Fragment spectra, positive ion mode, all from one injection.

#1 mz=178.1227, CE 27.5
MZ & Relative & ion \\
178.123 & 100 & C11H16NO+ (precursor) \\
163.100 & 1 &  \\
163.063 & 1 &  \\
162.091 & 2 &  \\
137.060 & 3 &  \\
134.097 & 50 & C9H12N+ (C2H4O lost) \\
119.073 & 8 & C8H9N+• \\
119.049 & 1 &  \\
118.065 & 6 & C8H8N+ (C3H8O lost) \\
117.070 & 1 &  \\
116.986 & 1 &  \\
107.050 & 2 &  \\
98.976 & 3 &  \\
97.029 & 1 &  \\
91.055 & 3 & C7H7+ (C4H9NO lost) \\
56.966 & 3 &  \\
Call: Likely formula C11H15NO ([M+H]+, ion C11H16NO+). Estimated probability 0.91.

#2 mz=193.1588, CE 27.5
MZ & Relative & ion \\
193.159 & 54 & C13H21O+ (precursor) \\
178.082 & 5 &  \\
175.148 & 100 & C13H19+ (H2O lost) \\
161.060 & 18 &  \\
160.125 & 5 &  \\
151.148 & 6 & C11H19+ (C2H2O lost) \\
149.133 & 14 & C11H17+ (C2H4O lost) \\
147.117 & 18 & C11H15+ (C2H6O lost) \\
137.096 & 16 & C9H13O+ (C4H8 lost) \\
135.117 & 56 & C10H15+ (C3H6O lost) \\
133.101 & 84 & C10H13+ (C3H8O lost) \\
133.065 & 16 &  \\
123.117 & 5 & C9H15+ (C4H6O lost) \\
123.081 & 9 & C8H11O+ (C5H10 lost) \\
121.102 & 13 & C9H13+ (C4H8O lost) \\
119.086 & 62 & C9H11+ (C4H10O lost) \\
115.054 & 5 &  \\
109.102 & 42 & C8H13+ (C5H8O lost) \\
109.065 & 6 & C7H9O+ (C6H12 lost) \\
107.086 & 34 & C8H11+ (C5H10O lost) \\
105.070 & 35 & C8H9+ (C5H12O lost) \\
99.081 & 6 & C6H11O+ (C7H10 lost) \\
95.086 & 37 & C7H11+ (C6H10O lost) \\
93.070 & 22 & C7H9+ \\
91.055 & 12 & C7H7+ \\
85.065 & 4 & C5H9O+ \\
83.086 & 5 & C6H11+ \\
83.050 & 6 & C5H7O+ \\
81.071 & 17 & C6H9+ \\
79.055 & 9 & C6H7+ \\
71.050 & 4 & C4H7O+ \\
69.071 & 14 & C5H9+ \\
69.034 & 4 & C4H5O+ \\
67.055 & 17 & C5H7+ \\
57.071 & 5 & C4H9+ \\
55.055 & 9 & C4H7+ \\
Call: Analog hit: 12-Hydroxy lauric acid | O=C(O)CCCCCCCCCCCO | [M+H-2H2O]+ | delta +12.0000 | +C. Ion formula C13H21O+. The scaffold is a hypothesis.

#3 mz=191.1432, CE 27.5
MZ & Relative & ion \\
191.143 & 100 & C13H19O+ (precursor) \\
176.120 & 2 &  \\
173.133 & 8 & C13H17+ (H2O lost) \\
163.148 & 1 & C12H19+ (CO lost) \\
163.112 & 1 &  \\
161.097 & 6 & C11H13O+ (C2H6 lost) \\
158.109 & 1 &  \\
149.133 & 7 & C11H17+ (C2H2O lost) \\
149.097 & 3 & C10H13O+ (C3H6 lost) \\
147.117 & 21 & C11H15+ (C2H4O lost) \\
145.101 & 2 & C11H13+ (C2H6O lost) \\
137.096 & 1 & C9H13O+ (C4H6 lost) \\
135.117 & 2 & C10H15+ (C3H4O lost) \\
135.081 & 6 & C9H11O+ (C4H8 lost) \\
133.101 & 5 & C10H13+ (C3H6O lost) \\
131.086 & 3 & C10H11+ (C3H8O lost) \\
123.081 & 1 & C8H11O+ (C5H8 lost) \\
121.101 & 6 & C9H13+ (C4H6O lost) \\
121.065 & 13 & C8H9O+ (C5H10 lost) \\
119.086 & 2 & C9H11+ (C4H8O lost) \\
117.071 & 1 & C9H9+ (C4H10O lost) \\
109.101 & 1 & C8H13+ (C5H6O lost) \\
107.086 & 7 & C8H11+ (C5H8O lost) \\
105.070 & 3 & C8H9+ (C5H10O lost) \\
97.065 & 1 & C6H9O+ (C7H10 lost) \\
95.086 & 2 & C7H11+ (C6H8O lost) \\
95.050 & 1 &  \\
93.071 & 9 & C7H9+ (C6H10O lost) \\
91.055 & 3 & C7H7+ \\
83.050 & 1 & C5H7O+ \\
81.071 & 1 &  \\
79.055 & 1 & C6H7+ \\
69.071 & 12 & C5H9+ \\
67.055 & 1 &  \\
55.055 & 1 &  \\
55.019 & 3 & C3H3O+ \\
Call: Ion formula C13H19O+; adduct and structure open. Estimated probability 1.00.
Ranked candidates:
4-[(E)-but-2-enylidene]-3,5,5-trimethylcyclohex-2-en-1-one, CC=CC=C1C(C)=CC(=O)CC1(C)C as [M+H]+ 0.06
4-Oxo-.beta.-isodamascol, C=C(C)C(O)C1=C(C)C(=O)CCC1(C)C as [M+H-H2O]+ 0.04
CC12C=CC(=O)CC1C(C)(C)C(O)CC2 as [M+H-H2O]+ 0.03
not listed 0.87

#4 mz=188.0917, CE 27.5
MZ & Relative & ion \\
188.092 & 14 & C8H14NO4+ (precursor) \\
128.071 & 7 & C6H10NO2+ (C2H4O2 lost) \\
126.055 & 6 & C6H8NO2+ (C2H6O2 lost) \\
110.060 & 3 &  \\
87.045 & 6 & C4H7O2+ \\
85.029 & 18 & C4H5O2+ \\
84.045 & 100 & C4H6NO+ \\
83.050 & 4 & C5H7O+ \\
82.066 & 3 &  \\
61.029 & 8 & C2H5O2+ \\
59.050 & 3 &  \\
Call: Ion formula C8H14NO4+; adduct and structure open. Likely class: Organooxygen compounds. Estimated probability 1.00.

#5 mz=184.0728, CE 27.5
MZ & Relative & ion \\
184.073 & 100 & C5H15NO4P+ (precursor) \\
178.998 & 2 &  \\
160.987 & 9 &  \\
155.981 & 3 &  \\
142.976 & 5 &  \\
137.998 & 2 &  \\
137.971 & 12 &  \\
125.000 & 65 & C2H6O4P+ (C3H9N lost) \\
120.979 & 3 &  \\
119.961 & 22 &  \\
119.019 & 3 &  \\
104.108 & 3 & C5H14NO+ choline \\
102.969 & 3 &  \\
101.972 & 2 &  \\
101.950 & 62 &  \\
98.985 & 13 & H4O4P+ (C5H11N lost) \\
86.097 & 78 & C5H12N+ (H3PO4 lost) \\
71.953 & 2 &  \\
71.074 & 8 &  \\
70.038 & 2 &  \\
60.958 & 2 &  \\
60.082 & 16 & C3H10N+ protonated trimethylamine \\
Call: Phosphocholine, C[N+](C)(C)CCOP(=O)([O-])O; C5H15NO4P, [M]+. No standard was run. Estimated probability 0.96.
Ranked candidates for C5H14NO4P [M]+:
Phosphocholine, C[N+](C)(C)CCOP(=O)([O-])O 0.96
not listed 0.04

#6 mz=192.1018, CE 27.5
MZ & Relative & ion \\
192.102 & 100 & C11H14NO2+ (precursor) \\
177.079 & 14 & C10H11NO2+• \\
176.071 & 15 & C10H10NO2+ (CH4 lost) \\
174.055 & 1 &  \\
165.092 & 1 & C10H13O2+ (HCN lost) \\
163.063 & 3 & C9H9NO2+• \\
162.055 & 1 &  \\
160.076 & 1 & C10H10NO+ (CH4O lost) \\
159.068 & 1 &  \\
150.067 & 1 &  \\
148.076 & 9 & C9H10NO+ (C2H4O lost) \\
147.068 & 1 &  \\
131.073 & 2 & C9H9N+• \\
Call: Ion formula C11H14NO2+; adduct and structure open. Likely class: Dihydroisoquinolines. Estimated probability 1.00.

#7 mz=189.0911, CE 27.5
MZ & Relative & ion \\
189.091 & 53 & C12H13O2+ (precursor) \\
174.068 & 9 &  \\
171.117 & 2 &  \\
161.096 & 45 & C11H13O+ (CO lost) \\
161.060 & 29 & C10H9O2+ (C2H4 lost) \\
159.081 & 2 &  \\
157.065 & 18 & C11H9O+ (CH4O lost) \\
148.052 & 100 & C9H8O2+• \\
147.081 & 3 &  \\
146.073 & 13 & C10H10O+• \\
145.065 & 3 &  \\
144.057 & 3 &  \\
133.101 & 4 &  \\
133.065 & 3 &  \\
133.029 & 11 & C8H5O2+ (C4H8 lost) \\
131.085 & 3 &  \\
131.049 & 7 & C9H7O+ (C3H6O lost) \\
129.070 & 26 & C10H9+ (C2H4O2 lost) \\
129.034 & 10 & C9H5O+ (C3H8O lost) \\
128.062 & 10 & C10H8+• \\
121.065 & 8 & C8H9O+ (C4H4O lost) \\
119.085 & 4 &  \\
119.049 & 9 & C8H7O+ (C4H6O lost) \\
118.041 & 6 &  \\
115.055 & 2 &  \\
107.050 & 7 & C7H7O+ (C5H6O lost) \\
105.070 & 7 & C8H9+ (C4H4O2 lost) \\
103.055 & 2 &  \\
91.055 & 19 & C7H7+ (C5H6O2 lost) \\
87.008 & 6 &  \\
85.029 & 24 & C4H5O2+ \\
83.050 & 2 &  \\
69.034 & 4 & C4H5O+ \\
68.998 & 3 &  \\
57.034 & 3 &  \\
Call: Ion formula C12H13O2+; adduct and structure open. Estimated probability 1.00.

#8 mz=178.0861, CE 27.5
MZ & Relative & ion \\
178.086 & 100 & C10H12NO2+ (precursor) \\
163.063 & 43 & C9H9NO2+• \\
151.075 & 1 &  \\
135.068 & 4 &  \\
Call: Ion formula C10H12NO2+; adduct and structure open. Estimated probability 0.99.

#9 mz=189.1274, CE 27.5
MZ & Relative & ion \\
189.127 & 100 & C13H17O+ (precursor) \\
174.104 & 5 &  \\
174.067 & 1 &  \\
171.117 & 65 & C13H15+ (H2O lost) \\
159.117 & 13 & C12H15+ (CH2O lost) \\
159.081 & 4 & C11H11O+ (C2H6 lost) \\
158.996 & 1 &  \\
158.072 & 2 &  \\
156.093 & 42 & C12H12+• \\
155.086 & 1 &  \\
147.117 & 9 & C11H15+ (C2H2O lost) \\
147.080 & 4 & C10H11O+ (C3H6 lost) \\
147.044 & 11 &  \\
145.101 & 19 & C11H13+ (C2H4O lost) \\
144.093 & 2 &  \\
143.086 & 6 & C11H11+ (C2H6O lost) \\
141.070 & 7 & C11H9+ (C2H8O lost) \\
135.044 & 5 &  \\
133.101 & 4 & C10H13+ (C3H4O lost) \\
133.065 & 4 & C9H9O+ (C4H8 lost) \\
131.086 & 5 & C10H11+ (C3H6O lost) \\
130.078 & 2 &  \\
129.070 & 3 & C10H9+ (C3H8O lost) \\
129.033 & 2 &  \\
128.062 & 3 &  \\
119.086 & 13 & C9H11+ (C4H6O lost) \\
117.070 & 4 & C9H9+ (C4H8O lost) \\
107.086 & 2 &  \\
107.049 & 2 &  \\
105.070 & 9 & C8H9+ (C5H8O lost) \\
98.976 & 2 &  \\
91.055 & 9 & C7H7+ (C6H10O lost) \\
69.034 & 5 & C4H5O+ \\
Call: Ion formula C13H17O+; adduct and structure open. Estimated probability 1.00.

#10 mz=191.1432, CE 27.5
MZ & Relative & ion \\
191.143 & 100 & C13H19O+ (precursor) \\
176.120 & 2 &  \\
173.133 & 8 & C13H17+ (H2O lost) \\
163.148 & 1 & C12H19+ (CO lost) \\
163.112 & 1 &  \\
161.097 & 6 & C11H13O+ (C2H6 lost) \\
158.109 & 1 &  \\
149.133 & 7 & C11H17+ (C2H2O lost) \\
149.097 & 3 & C10H13O+ (C3H6 lost) \\
147.117 & 21 & C11H15+ (C2H4O lost) \\
145.101 & 2 & C11H13+ (C2H6O lost) \\
137.096 & 1 & C9H13O+ (C4H6 lost) \\
135.117 & 2 & C10H15+ (C3H4O lost) \\
135.081 & 6 & C9H11O+ (C4H8 lost) \\
133.101 & 5 & C10H13+ (C3H6O lost) \\
131.086 & 3 & C10H11+ (C3H8O lost) \\
123.081 & 1 & C8H11O+ (C5H8 lost) \\
121.101 & 6 & C9H13+ (C4H6O lost) \\
121.065 & 13 & C8H9O+ (C5H10 lost) \\
119.086 & 2 & C9H11+ (C4H8O lost) \\
117.071 & 1 & C9H9+ (C4H10O lost) \\
109.101 & 1 & C8H13+ (C5H6O lost) \\
107.086 & 7 & C8H11+ (C5H8O lost) \\
105.070 & 3 & C8H9+ (C5H10O lost) \\
97.065 & 1 & C6H9O+ (C7H10 lost) \\
95.086 & 2 & C7H11+ (C6H8O lost) \\
95.050 & 1 &  \\
93.071 & 9 & C7H9+ (C6H10O lost) \\
91.055 & 3 & C7H7+ \\
83.050 & 1 & C5H7O+ \\
81.071 & 1 &  \\
79.055 & 1 & C6H7+ \\
69.071 & 12 & C5H9+ \\
67.055 & 1 &  \\
55.055 & 1 &  \\
55.019 & 3 & C3H3O+ \\
Call: Ion formula C13H19O+; adduct and structure open. Estimated probability 1.00.
Ranked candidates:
4-[(E)-but-2-enylidene]-3,5,5-trimethylcyclohex-2-en-1-one, CC=CC=C1C(C)=CC(=O)CC1(C)C as [M+H]+ 0.06
4-Oxo-.beta.-isodamascol, C=C(C)C(O)C1=C(C)C(=O)CCC1(C)C as [M+H-H2O]+ 0.04
CC12C=CC(=O)CC1C(C)(C)C(O)CC2 as [M+H-H2O]+ 0.03
not listed 0.87

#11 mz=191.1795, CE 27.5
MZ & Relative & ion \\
191.180 & 100 & C14H23+ (precursor) \\
173.132 & 8 &  \\
159.044 & 4 &  \\
149.133 & 23 & C11H17+ (C3H6 lost) \\
149.012 & 6 &  \\
147.117 & 5 & C11H15+ (C3H8 lost) \\
145.101 & 5 &  \\
141.970 & 8 &  \\
135.117 & 62 & C10H15+ (C4H8 lost) \\
135.081 & 9 &  \\
133.101 & 12 & C10H13+ (C4H10 lost) \\
132.964 & 7 &  \\
131.086 & 8 &  \\
123.117 & 12 & C9H15+ (C5H8 lost) \\
122.060 & 4 &  \\
121.102 & 62 & C9H13+ (C5H10 lost) \\
119.086 & 6 & C9H11+ (C5H12 lost) \\
109.102 & 48 & C8H13+ (C6H10 lost) \\
109.065 & 5 &  \\
107.086 & 46 & C8H11+ (C6H12 lost) \\
107.049 & 4 &  \\
105.070 & 8 & C8H9+ (C6H14 lost) \\
105.034 & 7 &  \\
103.055 & 4 &  \\
97.102 & 7 & C7H13+ (C7H10 lost) \\
95.086 & 46 & C7H11+ (C7H12 lost) \\
93.071 & 38 & C7H9+ (C7H14 lost) \\
91.055 & 10 & C7H7+ \\
83.086 & 11 & C6H11+ \\
81.071 & 15 & C6H9+ \\
79.055 & 15 & C6H7+ \\
69.071 & 32 & C5H9+ \\
67.055 & 14 & C5H7+ \\
57.071 & 5 & C4H9+ \\
56.966 & 6 &  \\
55.055 & 11 & C4H7+ \\
Call: Ion formula C14H23+; adduct and structure open. Estimated probability 1.00.

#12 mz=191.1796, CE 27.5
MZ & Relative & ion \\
191.180 & 100 & C14H23+ (precursor) \\
173.132 & 19 &  \\
163.112 & 24 &  \\
159.045 & 10 &  \\
149.132 & 18 & C11H17+ (C3H6 lost) \\
147.117 & 9 & C11H15+ (C3H8 lost) \\
145.101 & 13 &  \\
141.970 & 10 &  \\
135.117 & 65 & C10H15+ (C4H8 lost) \\
135.081 & 11 &  \\
133.101 & 16 & C10H13+ (C4H10 lost) \\
132.965 & 12 &  \\
131.085 & 18 &  \\
131.050 & 8 &  \\
123.117 & 14 & C9H15+ (C5H8 lost) \\
121.102 & 89 & C9H13+ (C5H10 lost) \\
121.066 & 9 &  \\
119.086 & 9 & C9H11+ (C5H12 lost) \\
109.102 & 41 & C8H13+ (C6H10 lost) \\
109.065 & 8 &  \\
107.086 & 70 & C8H11+ (C6H12 lost) \\
107.050 & 10 &  \\
105.071 & 21 & C8H9+ (C6H14 lost) \\
103.055 & 8 &  \\
95.086 & 73 & C7H11+ (C7H12 lost) \\
93.071 & 42 & C7H9+ (C7H14 lost) \\
91.055 & 19 & C7H7+ \\
83.086 & 13 & C6H11+ \\
81.071 & 20 & C6H9+ \\
79.055 & 18 & C6H7+ \\
69.071 & 36 & C5H9+ \\
69.034 & 9 &  \\
67.055 & 9 & C5H7+ \\
57.071 & 19 & C4H9+ \\
56.966 & 8 &  \\
55.055 & 15 & C4H7+ \\
Call: Ion formula C14H23+; adduct and structure open. Estimated probability 1.00.

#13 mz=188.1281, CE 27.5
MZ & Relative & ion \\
188.130 & 3 & C9H18NO3+ (precursor) \\
174.068 & 2 &  \\
170.118 & 100 & C9H16NO2+ (H2O lost) \\
142.123 & 4 & C8H16NO+ (CH2O2 lost) \\
128.071 & 3 &  \\
105.070 & 2 &  \\
101.024 & 3 &  \\
100.040 & 38 & C4H6NO2+ (C5H12O lost) \\
88.113 & 6 & C5H14N+ \\
85.029 & 6 & C4H5O2+ \\
84.045 & 6 & C4H6NO+ \\
72.045 & 6 & C3H6NO+ \\
71.086 & 15 & C5H11+ \\
69.034 & 2 &  \\
Call: Likely formula C9H17NO3 ([M+H]+, ion C9H18NO3+). Likely class: Fatty Acyls. Estimated probability 0.96.
Ranked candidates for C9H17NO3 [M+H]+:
4-oxo-4-(pentylamino)butanoic acid, CCCCCNC(=O)CCC(=O)O 0.41
not listed 0.59

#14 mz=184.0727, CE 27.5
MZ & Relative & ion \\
184.074 & 100 & C5H15NO4P+ (precursor) \\
178.998 & 4 &  \\
161.047 & 2 &  \\
160.987 & 12 &  \\
155.982 & 4 &  \\
142.977 & 6 &  \\
138.990 & 2 &  \\
137.998 & 3 &  \\
137.971 & 19 &  \\
125.000 & 62 & C2H6O4P+ (C3H9N lost) \\
120.979 & 2 &  \\
119.989 & 2 &  \\
119.961 & 31 &  \\
119.020 & 4 &  \\
104.107 & 3 &  \\
102.969 & 4 &  \\
101.972 & 2 &  \\
101.950 & 79 &  \\
101.009 & 2 &  \\
98.985 & 12 & H4O4P+ (C5H11N lost) \\
86.097 & 81 & C5H12N+ (H3PO4 lost) \\
71.953 & 2 &  \\
71.074 & 7 &  \\
70.038 & 3 &  \\
60.082 & 15 & C3H10N+ protonated trimethylamine \\
56.966 & 2 &  \\
56.050 & 2 &  \\
Call: Phosphocholine, C[N+](C)(C)CCOP(=O)([O-])O; C5H15NO4P, [M]+. No standard was run. Estimated probability 0.96.
Ranked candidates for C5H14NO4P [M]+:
Phosphocholine, C[N+](C)(C)CCOP(=O)([O-])O 0.96
not listed 0.04

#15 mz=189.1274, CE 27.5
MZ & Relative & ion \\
189.127 & 100 & C13H17O+ (precursor) \\
174.104 & 6 &  \\
171.117 & 63 & C13H15+ (H2O lost) \\
161.096 & 3 & C11H13O+ (C2H4 lost) \\
161.059 & 4 &  \\
159.117 & 14 & C12H15+ (CH2O lost) \\
159.080 & 5 & C11H11O+ (C2H6 lost) \\
156.093 & 45 & C12H12+• \\
147.117 & 13 & C11H15+ (C2H2O lost) \\
147.080 & 6 & C10H11O+ (C3H6 lost) \\
147.044 & 6 &  \\
145.101 & 19 & C11H13+ (C2H4O lost) \\
144.092 & 2 &  \\
143.086 & 7 & C11H11+ (C2H6O lost) \\
141.070 & 7 & C11H9+ (C2H8O lost) \\
133.101 & 3 & C10H13+ (C3H4O lost) \\
133.065 & 5 & C9H9O+ (C4H8 lost) \\
131.086 & 7 & C10H11+ (C3H6O lost) \\
130.077 & 5 &  \\
129.070 & 3 & C10H9+ (C3H8O lost) \\
129.054 & 4 &  \\
129.034 & 11 &  \\
128.062 & 5 &  \\
119.086 & 14 & C9H11+ (C4H6O lost) \\
117.070 & 3 & C9H9+ (C4H8O lost) \\
107.050 & 3 & C7H7O+ (C6H10 lost) \\
106.966 & 2 &  \\
105.070 & 9 & C8H9+ (C5H8O lost) \\
91.055 & 9 & C7H7+ (C6H10O lost) \\
85.029 & 2 &  \\
83.050 & 5 & C5H7O+ \\
79.055 & 2 &  \\
70.103 & 5 &  \\
69.034 & 12 & C4H5O+ \\
58.066 & 3 &  \\
55.055 & 3 & C4H7+ \\
Call: Ion formula C13H17O+; adduct and structure open. Estimated probability 1.00.

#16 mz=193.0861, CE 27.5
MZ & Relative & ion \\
193.086 & 15 & C11H13O3+ (precursor) \\
176.083 & 6 &  \\
165.070 & 2 &  \\
161.060 & 100 & C10H9O2+ (CH4O lost) \\
158.996 & 3 &  \\
143.061 & 7 &  \\
137.060 & 3 &  \\
133.065 & 75 & C9H9O+ (C2H4O2 lost) \\
131.049 & 4 &  \\
118.042 & 9 &  \\
115.055 & 18 & C9H7+ (C2H6O3 lost) \\
105.070 & 83 & C8H9+ (C3H4O3 lost) \\
103.055 & 11 & C8H7+ (C3H6O3 lost) \\
98.976 & 6 &  \\
97.065 & 2 &  \\
91.055 & 7 & C7H7+ \\
79.055 & 10 & C6H7+ \\
67.055 & 6 & C5H7+ \\
55.019 & 4 &  \\
Call: Ion formula C11H13O3+; adduct and structure open. Likely class: Phenols. Estimated probability 1.00.

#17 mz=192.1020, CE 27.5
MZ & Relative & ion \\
192.102 & 100 & C11H14NO2+ (precursor) \\
177.079 & 44 & C10H11NO2+• \\
149.084 & 5 & C9H11NO+• \\
148.076 & 2 & C9H10NO+ (C2H4O lost) \\
Call: Ion formula C11H14NO2+; adduct and structure open. Estimated probability 0.99.

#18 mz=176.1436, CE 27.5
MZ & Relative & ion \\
176.143 & 100 & C12H18N+ (precursor) \\
161.047 & 2 &  \\
160.112 & 1 &  \\
147.104 & 1 &  \\
146.096 & 6 & C10H12N+ (C2H6 lost) \\
145.028 & 1 &  \\
135.117 & 1 &  \\
134.105 & 2 &  \\
134.096 & 1 & C9H12N+ (C3H6 lost) \\
133.101 & 1 &  \\
133.089 & 3 &  \\
133.052 & 1 &  \\
132.081 & 7 & C9H10N+ (C3H8 lost) \\
130.065 & 1 &  \\
121.102 & 2 & C9H13+ (C3H5N lost) \\
120.089 & 2 &  \\
120.081 & 1 &  \\
119.086 & 1 & C9H11+ (C3H7N lost) \\
119.073 & 1 &  \\
118.065 & 20 & C8H8N+ (C4H10 lost) \\
117.034 & 1 &  \\
109.101 & 1 &  \\
107.086 & 1 & C8H11+ (C4H7N lost) \\
106.073 & 1 &  \\
105.070 & 1 &  \\
95.086 & 1 & C7H11+ (C5H7N lost) \\
93.070 & 1 & C7H9+ (C5H9N lost) \\
91.055 & 1 &  \\
83.086 & 1 &  \\
81.070 & 1 &  \\
79.055 & 1 &  \\
69.071 & 1 & C5H9+ \\
67.055 & 1 &  \\
55.055 & 1 &  \\
Call: Ion formula C12H18N+; adduct and structure open. Estimated probability 0.99.

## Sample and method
Organism listed for the study: Erythrina variegata
Mass spectrometer: Q Exactive
Study: Reference metabolome of Erythrina variegata, several tissues, redundant spectra removed
